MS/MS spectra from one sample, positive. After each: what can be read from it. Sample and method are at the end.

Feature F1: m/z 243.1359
  95.0609,16 [C5H7N2+]
  110.0728,17 [C5H8N3+]
  114.0916,33
  120.0559,15 [C6H6N3+]
  122.0728,17 [C6H8N3+]
  134.0712,20 [C7H8N3+]
  135.0666,17 [C6H7N4+]
  136.0869,19 [C7H10N3+]
  149.0823,15 [C7H9N4+]
  161.0821,79 [C8H9N4+]
  163.1000,21
  175.0979,18 [C9H11N4+]
  179.0931,21
  201.1133,21 [C11H13N4+]
  202.1086,100 [C10H12N5+]
  220.1226,34
  226.1808,19
  243.1362,59 [C12H15N6+ (precursor)]
-> Ion formula C12H15N6+; adduct and structure open. Another ion of the same compound would help confirm this. (p = 0.96). RT 9.3 min.

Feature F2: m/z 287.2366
  81.0704,6 [C6H9+]
  83.0869,4 [C6H11+]
  95.0869,5 [C7H11+]
  107.0873,4
  109.1015,8 [C8H13+]
  111.0932,4
  112.0885,5
  119.0872,4
  123.1184,5 [C9H15+]
  124.0886,9
  133.1030,4
  135.0805,8 [C9H11O+]
  159.1195,3
  161.1346,4
  166.0998,8
  269.2262,10 [C20H29+]
  271.2462,8
  287.2366,100 [C20H31O+ (precursor)]
-> Ion formula C20H31O+; adduct and structure open. (p = 1.00). RT 9.3 min.

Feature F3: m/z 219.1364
  95.0607,32 [C5H7N2+]
  97.0775,34 [C5H9N2+]
  109.0776,43
  110.0716,77 [C5H8N3+]
  111.0933,35
  112.0872,77 [C5H10N3+]
  136.0869,91 [C7H10N3+]
  137.0839,90
  138.1025,49 [C7H12N3+]
  149.0843,30
  151.0998,33
  161.0842,50
  175.0979,30 [C9H11N4+]
  177.1133,64
  178.1085,75 [C8H12N5+]
  179.0927,61
  202.1117,31
  219.1360,100 [C10H15N6+ (precursor)]
-> Ion formula C10H15N6+; adduct and structure open. (p = 0.97). RT 9.3 min.

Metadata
Organism: Homo sapiens
Acquired on: Q Exactive
Preparation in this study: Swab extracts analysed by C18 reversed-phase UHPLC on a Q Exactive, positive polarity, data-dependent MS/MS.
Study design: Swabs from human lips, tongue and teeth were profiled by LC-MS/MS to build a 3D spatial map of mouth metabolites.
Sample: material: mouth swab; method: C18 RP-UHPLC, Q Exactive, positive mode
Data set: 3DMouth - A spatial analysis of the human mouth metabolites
Keywords: Human, Swab, Mouth, Teeth
